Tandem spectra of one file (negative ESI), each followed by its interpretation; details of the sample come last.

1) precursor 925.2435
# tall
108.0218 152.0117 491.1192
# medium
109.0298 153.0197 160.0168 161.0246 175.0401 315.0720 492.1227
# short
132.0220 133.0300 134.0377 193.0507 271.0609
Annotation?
Not annotated. CE 27.5.

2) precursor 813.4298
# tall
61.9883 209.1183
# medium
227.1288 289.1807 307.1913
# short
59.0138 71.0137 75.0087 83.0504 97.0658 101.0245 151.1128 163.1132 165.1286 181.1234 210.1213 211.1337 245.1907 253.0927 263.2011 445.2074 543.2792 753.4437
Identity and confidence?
No confident match or formula. CE 27.5.

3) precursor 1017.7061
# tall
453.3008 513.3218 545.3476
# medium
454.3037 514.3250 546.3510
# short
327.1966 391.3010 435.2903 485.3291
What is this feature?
Not annotated. CE 27.5.

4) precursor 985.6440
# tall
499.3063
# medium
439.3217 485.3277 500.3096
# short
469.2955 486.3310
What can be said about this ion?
No confident match or formula. CE 27.5.

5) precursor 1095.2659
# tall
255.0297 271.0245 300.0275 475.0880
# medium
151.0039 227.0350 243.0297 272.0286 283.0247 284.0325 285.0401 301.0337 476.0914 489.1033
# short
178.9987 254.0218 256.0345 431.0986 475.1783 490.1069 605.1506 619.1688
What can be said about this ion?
Not annotated. CE 27.5.

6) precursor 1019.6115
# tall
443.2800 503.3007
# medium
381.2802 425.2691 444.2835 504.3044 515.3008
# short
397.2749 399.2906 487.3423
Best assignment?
Not annotated. CE 27.5.

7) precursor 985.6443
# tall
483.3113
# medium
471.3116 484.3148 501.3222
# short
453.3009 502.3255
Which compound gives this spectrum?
Unassigned. CE 27.5.

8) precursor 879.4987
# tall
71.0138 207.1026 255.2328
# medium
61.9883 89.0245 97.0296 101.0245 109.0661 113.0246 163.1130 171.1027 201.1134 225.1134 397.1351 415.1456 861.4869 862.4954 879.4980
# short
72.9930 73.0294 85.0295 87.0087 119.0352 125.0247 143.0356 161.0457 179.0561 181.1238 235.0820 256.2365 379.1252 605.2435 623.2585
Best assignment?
Ion formula C43H75O18-; adduct and structure open. CE 27.5.
Fragment ions: 879.4980 = C43H75O18- precursor; 861.4869 = C43H73O17- (loss of H2O); 415.1456 = C15H27O13-; 397.1351 = C15H25O12-; 379.1252 = C15H23O11-; 255.2328 = C16H31O2-; 225.1134 = C12H17O4-; 207.1026 = C12H15O3-; 201.1134 = C10H17O4-; 171.1027 = C9H15O3-; 163.1130 = C11H15O-; 125.0247 = C6H5O3-; 113.0246 = C5H5O3-; 109.0661 = C7H9O-; 101.0245 = C4H5O3-; 97.0296 = C5H5O2-; 89.0245 = C3H5O3-; 85.0295 = C4H5O2-; 71.0138 = C3H3O2-

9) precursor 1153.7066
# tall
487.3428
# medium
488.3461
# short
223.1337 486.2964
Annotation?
No confident match or formula. CE 27.5.

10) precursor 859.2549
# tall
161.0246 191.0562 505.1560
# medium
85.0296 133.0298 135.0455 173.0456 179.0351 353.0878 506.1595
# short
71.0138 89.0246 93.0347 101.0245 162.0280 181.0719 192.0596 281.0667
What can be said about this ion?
Not annotated. CE 27.5.

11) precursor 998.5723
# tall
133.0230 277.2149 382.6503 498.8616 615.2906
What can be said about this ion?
Unassigned. CE 27.5.

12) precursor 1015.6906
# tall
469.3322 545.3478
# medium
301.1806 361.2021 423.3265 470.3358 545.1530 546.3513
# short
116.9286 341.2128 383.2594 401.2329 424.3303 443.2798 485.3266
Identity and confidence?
Not annotated. CE 27.5.

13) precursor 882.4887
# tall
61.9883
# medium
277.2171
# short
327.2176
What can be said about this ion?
No annotation. CE 27.5.

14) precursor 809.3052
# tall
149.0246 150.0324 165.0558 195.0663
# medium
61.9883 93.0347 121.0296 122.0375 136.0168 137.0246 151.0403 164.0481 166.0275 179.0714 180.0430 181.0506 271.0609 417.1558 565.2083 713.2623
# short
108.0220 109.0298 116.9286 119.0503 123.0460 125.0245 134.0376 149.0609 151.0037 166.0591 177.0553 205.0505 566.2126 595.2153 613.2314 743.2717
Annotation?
Ion formula C42H49O16-; adduct and structure open. CE 27.5.
Fragment ions: 713.2623 = C40H41O12- (loss of C2H8O4); 613.2314 = C32H37O12- (loss of C10H12O4); 565.2083 = C31H33O10-; 417.1558 = C22H25O8-; 271.0609 = C15H11O5-; 195.0663 = C10H11O4-; 181.0506 = C9H9O4-; 179.0714 = C10H11O3-; 165.0558 = C9H9O3-; 151.0403 = C8H7O3-; 150.0324 = C8H6O3-•; 149.0246 = C8H5O3-; 137.0246 = C7H5O3-; 125.0245 = C6H5O3-; 122.0375 = C7H6O2-•; 121.0296 = C7H5O2-; 93.0347 = C6H5O-

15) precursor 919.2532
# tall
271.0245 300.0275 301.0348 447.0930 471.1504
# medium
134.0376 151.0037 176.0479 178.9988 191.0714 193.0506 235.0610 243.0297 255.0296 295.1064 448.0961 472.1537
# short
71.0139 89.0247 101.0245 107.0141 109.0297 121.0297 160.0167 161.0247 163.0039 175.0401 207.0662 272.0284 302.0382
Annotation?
No confident match or formula. CE 27.5.

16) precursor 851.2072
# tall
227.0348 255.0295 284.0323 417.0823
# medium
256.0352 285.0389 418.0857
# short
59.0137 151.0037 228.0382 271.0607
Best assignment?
No annotation. CE 27.5.

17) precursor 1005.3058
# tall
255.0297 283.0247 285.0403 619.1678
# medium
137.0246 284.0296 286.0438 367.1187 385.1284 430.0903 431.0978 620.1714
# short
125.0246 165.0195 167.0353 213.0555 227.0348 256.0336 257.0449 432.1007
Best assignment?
Unknown. CE 27.5.

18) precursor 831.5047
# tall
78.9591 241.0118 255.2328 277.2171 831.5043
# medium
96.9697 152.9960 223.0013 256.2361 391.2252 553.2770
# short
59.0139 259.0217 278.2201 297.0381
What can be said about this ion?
PI 16:0_18:3, C43H77O13P, [M-H]-; phosphatidylinositol by its class-specific fragments. CE 27.5.
Fragment ions: 831.5043 = C43H76O13P- precursor; 553.2770 = C25H46O11P-; 391.2252 = C19H36O6P-; 277.2171 = C18H29O2-; 255.2328 = C16H31O2-; 241.0118 = C6H10O8P-; 223.0013 = C6H8O7P-; 152.9960 = C3H6O5P-; 96.9697 = H2O4P-; 78.9591 = O3P-
